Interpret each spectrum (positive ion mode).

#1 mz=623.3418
55.055 19 C4H7+
61.029 24 C2H5O2+
67.055 39 C5H7+
69.071 16 C5H9+
79.055 31 C6H7+
81.070 37 C6H9+
83.086 14 C6H11+
85.029 20 C4H5O2+
91.039 15 C3H7O3+
91.055 44 C7H7+
93.070 34 C7H9+
95.086 23 C7H11+
97.029 15 C5H5O2+
105.070 35 C8H9+
107.086 16 C8H11+
117.070 28 C9H9+
119.086 19 C9H11+
129.070 39 C10H9+
131.085 39 C10H11+
141.070 15 C11H9+
143.085 27 C11H11+
145.101 19 C11H13+
155.085 24 C12H11+
157.101 17 C12H13+
159.117 11 C12H15+
167.085 12 C13H11+
169.101 15 C13H13+
181.101 13 C14H13+
183.117 12 C14H15+
195.117 12 C15H15+
333.221 17 C24H29O+
351.231 49 C24H31O2+
369.242 34 C24H33O3+
387.252 18 C24H35O4+
443.279 100 C27H39O5+ (loss of C6H12O6)
461.290 63 C27H41O6+ (loss of C6H10O5)
Interpretation: Composition C33H51O11+; not identified further. Collision energy 27.5.

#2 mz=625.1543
69.034 2
81.034 3 C5H5O+
85.029 2
91.055 7 C7H7+
109.028 2
119.049 13 C8H7O+
123.044 2 C7H7O2+
137.023 13 C7H5O3+
147.044 50 C9H7O2+
153.018 2
197.008 2
213.054 5 C13H9O3+
241.048 4
257.044 7 C14H9O5+
274.047 2
287.019 1
301.035 4 C15H9O7+
302.042 21 C15H10O7+•
317.065 32 C16H13O7+
343.045 15 C17H11O8+
349.072 1
354.037 2
361.054 3
369.062 2 C19H13O8+
378.073 3
389.066 3 C22H13O7+
405.060 8 C22H13O8+
406.069 3
407.076 2
416.148 2
421.091 46 C23H17O8+
463.101 3 C25H19O9+ (loss of C6H10O5)
625.154 100 C31H29O14+ (precursor)
Interpretation: Composition C31H29O14+; not identified further. Likely class: Flavonoids. Collision energy 27.5.

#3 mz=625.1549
81.034 8 C5H5O+
103.055 39 C8H7+
131.049 100 C9H7O+
153.018 4
275.091 6 C15H15O5+
317.029 4
318.037 26 C15H10O8+•
333.060 80 C16H13O8+
Interpretation: Composition C31H29O14+; not identified further. Likely class: Flavonoids. Collision energy 27.5.

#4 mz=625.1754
71.050 12 C4H7O+
85.029 14 C4H5O2+
129.055 3
153.018 6 C7H5O4+
274.047 4
285.039 4
302.042 12 C15H10O7+•
317.065 100 C16H13O7+
Interpretation: Composition C28H33O16+; not identified further. Likely class: Flavonoids. Collision energy 27.5.

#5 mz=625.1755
71.050 8 C4H7O+
85.029 14 C4H5O2+
274.047 4
301.034 9 C15H9O7+
302.042 63 C15H10O7+•
317.065 100 C16H13O7+
479.118 77 C22H23O12+ (loss of C6H10O4)
Interpretation: Composition C28H33O16+; not identified further. Collision energy 27.5.

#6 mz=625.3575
55.055 44 C4H7+
67.055 100 C5H7+
69.071 37 C5H9+
79.055 61 C6H7+
81.070 88 C6H9+
83.086 25 C6H11+
91.055 77 C7H7+
93.070 63 C7H9+
95.050 19 C6H7O+
95.086 57 C7H11+
97.065 16 C6H9O+
105.070 74 C8H9+
107.086 44 C8H11+
109.102 24 C8H13+
117.070 36 C9H9+
119.086 62 C9H11+
121.102 26 C9H13+
129.070 31 C10H9+
131.086 58 C10H11+
133.101 38 C10H13+
135.117 20 C10H15+
143.085 34 C11H11+
145.101 44 C11H13+
155.086 19 C12H11+
157.101 27 C12H13+
159.117 25 C12H15+
169.101 20 C13H13+
171.117 23 C13H15+
183.117 19 C14H15+
371.257 17 C24H35O3+
389.268 16 C24H37O4+
445.295 83 C27H41O5+ (loss of C6H12O6)
463.307 36 C27H43O6+ (loss of C6H10O5)
513.359 17 C32H49O5+ (loss of CH4O6)
527.372 20
607.435 46
Interpretation: Composition C33H53O11+; not identified further. Collision energy 27.5.

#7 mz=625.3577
55.055 13 C4H7+
67.055 24 C5H7+
69.071 7 C5H9+
79.055 17 C6H7+
81.071 24 C6H9+
83.086 5 C6H11+
91.055 22 C7H7+
93.071 20 C7H9+
95.049 5 C6H7O+
95.086 15 C7H11+
97.066 4 C6H9O+
105.070 28 C8H9+
107.086 14 C8H11+
109.102 9 C8H13+
117.070 9 C9H9+
119.086 14 C9H11+
121.102 10 C9H13+
129.070 9 C10H9+
131.086 19 C10H11+
133.101 9 C10H13+
135.081 5 C9H11O+
135.117 4 C10H15+
143.086 9 C11H11+
145.102 13 C11H13+
155.086 6 C12H11+
157.102 5 C12H13+
171.117 6 C13H15+
181.101 4
185.133 4 C14H17+
331.135 10
343.263 5 C23H35O2+
353.247 7 C24H33O2+
371.259 11 C24H35O3+
389.269 12 C24H37O4+
445.295 100 C27H41O5+ (loss of C6H12O6)
463.303 17
Interpretation: Composition C33H53O11+; not identified further. Collision energy 27.5.

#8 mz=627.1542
69.034 5 C4H5O+
81.034 4 C5H5O+
85.029 14 C4H5O2+
97.029 5 C5H5O2+
127.039 3 C6H7O3+
137.023 16
165.018 3 C8H5O4+
183.029 7
195.028 4 C9H7O5+
199.025 3
271.059 4
285.041 3
287.055 4 C15H11O6+
299.054 12 C16H11O6+
302.042 8
303.050 38 C15H11O7+
313.070 4 C17H13O6+
315.049 61 C16H11O7+
316.056 6
327.050 10 C17H11O7+
329.064 6
341.065 16 C18H13O7+
345.060 100 C17H13O8+
355.081 9 C19H15O7+
365.062 4
369.060 36 C19H13O8+
381.060 7
393.061 7
399.070 21 C20H15O9+
411.070 14
429.081 18 C21H17O10+ (loss of C6H14O7)
447.092 26 C21H19O11+ (loss of C6H12O6)
465.103 30 C21H21O12+ (loss of C6H10O5)
Interpretation: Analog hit: Vitexin 2''-O-beta-D-glucoside | O=c1cc(-c2ccc(O)cc2)oc2c(C3OC(CO)C(O)C(O)C3OC3OC(CO)C(O)C(O)C3O)c(O)cc(O)c12 | [M+H]+ | delta +31.9898 | +O2. That gives C27H30O17 ([M+H]+). Probably two more oxygens; the site is not known. Collision energy 27.5.

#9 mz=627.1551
71.050 12 C4H7O+
85.029 17 C4H5O2+
129.055 4
153.018 8 C7H5O4+
245.045 4 C13H9O5+
273.039 4 C14H9O6+
319.045 100 C15H11O8+
Interpretation: Composition C27H31O17+; not identified further. Likely class: Flavonoids. Collision energy 27.5.

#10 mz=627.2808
174.092 4 C11H12NO+
187.123 4 C12H15N2+
215.118 3 C13H15N2O+
225.103 4 C14H13N2O+
227.119 5 C14H15N2O+
239.119 3
241.134 3
243.113 25 C14H15N2O2+
267.113 5 C16H15N2O2+
285.124 3 C16H17N2O3+
301.156 4
325.154 8 C19H21N2O3+
327.133 7 C18H19N2O4+
342.125 5 C21H16N3O2+
344.139 4 C21H18N3O2+
356.139 5 C22H18N3O2+
358.156 3 C22H20N3O2+
372.171 4 C23H22N3O2+
432.192 4 C25H26N3O4+ (loss of C10H13NO3)
447.218 3 C29H27N4O+ (loss of C6H12O6)
451.177 4 C27H23N4O3+ (loss of C8H16O4)
462.237 4 C27H32N3O4+ (loss of C8H7NO3)
465.188 14 C25H27N3O6+•
479.205 6
480.215 5
481.222 4 C28H33O7+ (loss of C7H6N4)
492.214 4
493.227 5
504.213 4 C28H30N3O6+ (loss of C7H9NO)
507.235 3
535.235 7 C32H31N4O4+ (loss of C3H8O3)
549.249 14 C33H33N4O4+ (loss of C2H6O3)
567.196 4
567.260 75 C33H35N4O5+ (loss of C2H4O2)
595.255 53 C34H35N4O6+ (loss of CH4O)
627.280 100 C35H39N4O7+ (precursor)
Interpretation: Ion C35H39N4O7+, likely [M+H]+ of C35H38N4O7; structure open. Likely class: Tetrapyrroles and derivatives. Collision energy 27.5.
Chance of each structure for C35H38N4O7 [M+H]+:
- C=CC1=C(C)C(=CC2=NC(=C3c4[nH]c(Cc5[nH]c(C=O)c(C)c5CC)c(C)c4C(=O)C3C(=O)OC)C(CCC(=O)O)C2C)NC1=O 0.11
- something else 0.89

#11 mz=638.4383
55.055 15 C4H7+
57.071 20 C4H9+
67.055 9 C5H7+
69.071 18 C5H9+
71.086 12 C5H11+
79.055 4
81.070 14 C6H9+
83.086 19 C6H11+
85.102 7 C6H13+
93.070 8 C7H9+
95.086 15 C7H11+
97.065 4
97.102 6 C7H13+
107.086 4 C8H11+
109.101 6 C8H13+
123.117 3
149.132 8 C11H17+
167.143 5 C11H19O+
228.196 3
239.237 3
241.180 18 C14H25O3+
300.135 3
313.273 4
497.419 100 C30H57O5+ (loss of C2H8NO4P)
498.422 4
Interpretation: Composition C32H65NO9P+; not identified further. Collision energy 27.5.

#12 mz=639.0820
53.039 8 C4H5+
55.019 4
69.034 16 C4H5O+
81.034 92 C5H5O+
85.029 8 C4H5O2+
95.013 7 C5H3O2+
97.029 5 C5H5O2+
98.976 4
99.008 4 C4H3O3+
109.029 57 C6H5O2+
127.039 12 C6H7O3+
147.044 4
153.018 7 C7H5O4+
163.038 5 C9H7O3+
165.018 15 C8H5O4+
167.034 7 C8H7O4+
177.007 5
191.034 5 C10H7O4+
193.013 85 C9H5O5+
195.028 4
217.012 4
219.029 5 C11H7O5+
221.008 100
231.028 4
239.018 18 C10H7O7+
245.007 4
247.024 14 C12H7O6+
259.023 4 C13H7O6+
263.018 4
275.019 11 C13H7O7+
277.034 4
303.012 8
449.035 7 C19H13O13+ (loss of C7H10O6)
477.029 21 C20H13O14+ (loss of C6H10O5)
621.069 12
639.081 23 C26H23O19+ (precursor)
Interpretation: The ion is best explained as C26H23O19+. Collision energy 27.5.

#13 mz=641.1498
81.034 4 C5H5O+
91.055 12 C7H7+
119.049 25 C8H7O+
147.044 100 C9H7O2+
291.086 5 C15H15O6+
318.037 14
333.060 34 C16H13O8+
Interpretation: Level 3: related to the [M+H]+ ion of Tiliroside, O=C(C=Cc1ccc(O)cc1)OCC1OC(Oc2c(-c3ccc(O)cc3)oc3cc(O)cc(O)c3c2=O)C(O)C(O)C1O, with +CH2O2 (+46.0055 Da). Ion C31H29O15+, neutral C31H28O15. Treat the relationship as a lead only. Collision energy 27.5.

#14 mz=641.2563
56.965 1
67.055 1 C5H7+
69.071 1 C5H9+
81.034 1 C5H5O+
81.070 2 C6H9+
85.029 1 C4H5O2+
93.070 1 C7H9+
95.086 2 C7H11+
107.086 1 C8H11+
133.101 1 C10H13+
147.043 1 C9H7O2+
153.018 1 C7H5O4+
167.070 2 C9H11O3+
173.059 1 C11H9O2+
175.038 1 C10H7O3+
177.054 1 C10H9O3+
179.071 1 C10H11O3+
181.050 2 C9H9O4+
189.052 14 C9H10NaO3+
201.053 1 C10H10NaO3+
202.060 3 C10H11NaO3+•
203.068 1 C10H12NaO3+
207.065 1 C11H11O4+
216.075 7 C11H13NaO3+•
219.063 2 C10H12NaO4+
232.071 1
233.078 13 C11H14NaO4+
234.086 8 C11H15NaO4+•
235.095 1 C11H16NaO4+
247.094 11 C12H16NaO4+
399.141 4 C20H24NaO7+
413.157 15 C21H26NaO7+
429.152 3 C21H26NaO8+
444.177 5
445.180 1
641.256 100 C32H42NaO12+ (precursor)
Interpretation: Ion C32H42NaO12+, likely [M+Na]+ of C32H42O12; structure open. Likely class: Dibenzylbutane lignans. Collision energy 27.5.

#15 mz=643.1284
137.023 7 C7H5O3+
153.018 17 C7H5O4+
287.055 100 C15H11O6+
319.044 4
Interpretation: Best ion formula, uncertain: C30H27O16+. Collision energy 27.5.

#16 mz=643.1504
71.050 3
85.029 4 C4H5O2+
137.023 5 C7H5O3+
153.018 20 C7H5O4+
287.055 100 C15H11O6+
319.045 12 C15H11O8+
335.040 23 C15H11O9+
Interpretation: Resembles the [M+H]+ spectrum of Luteolin 3',4'-di-O-beta-D-glucopyranoside (O=c1cc(-c2ccc(OC3OC(CO)C(O)C(O)C3O)c(OC3OC(CO)C(O)C(O)C3O)c2)oc2cc(O)cc(O)c12, m/z 611.1607); the precursor differs by +O2. Likely C27H30O18, observed as [M+H]+. The formula is firmer than the structure. Collision energy 27.5.

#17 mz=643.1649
69.034 3
81.034 4
85.029 4
97.029 3
107.049 59 C7H7O+
149.060 4
153.018 4 C7H5O4+
167.070 4
293.102 3
317.029 5 C15H9O8+
318.037 38 C15H10O8+•
333.060 100 C16H13O8+
Interpretation: Composition C31H31O15+; not identified further. Likely class: Flavonoids. Collision energy 27.5.

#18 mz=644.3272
67.055 5 C5H7+
69.034 9 C4H5O+
69.071 5 C5H9+
79.055 15 C6H7+
81.070 8 C6H9+
85.029 7 C4H5O2+
91.055 9 C7H7+
93.070 16 C7H9+
95.086 4 C7H11+
97.029 6 C5H5O2+
105.070 13 C8H9+
107.086 13 C8H11+
109.101 19 C8H13+
111.044 5 C6H7O2+
115.039 5 C5H7O3+
119.086 9 C9H11+
121.101 22 C9H13+
123.044 7 C7H7O2+
125.060 6 C7H9O2+
131.086 7 C10H11+
133.050 5 C5H9O4+
133.101 13 C10H13+
135.117 5 C10H15+
137.060 4 C8H9O2+
137.096 34 C9H13O+
147.080 4 C10H11O+
149.096 25 C10H13O+
161.096 5 C11H13O+
165.091 5 C10H13O2+
167.071 6 C9H11O3+
167.107 7 C10H15O2+
179.107 12 C11H15O2+
287.200 8 C19H27O2+
297.185 11 C20H25O2+
315.195 100 C20H27O3+
333.206 72 C20H29O4+
Interpretation: Ion C31H50NO13+, likely [M+NH4]+ of C31H46O13; structure open. Collision energy 27.5.
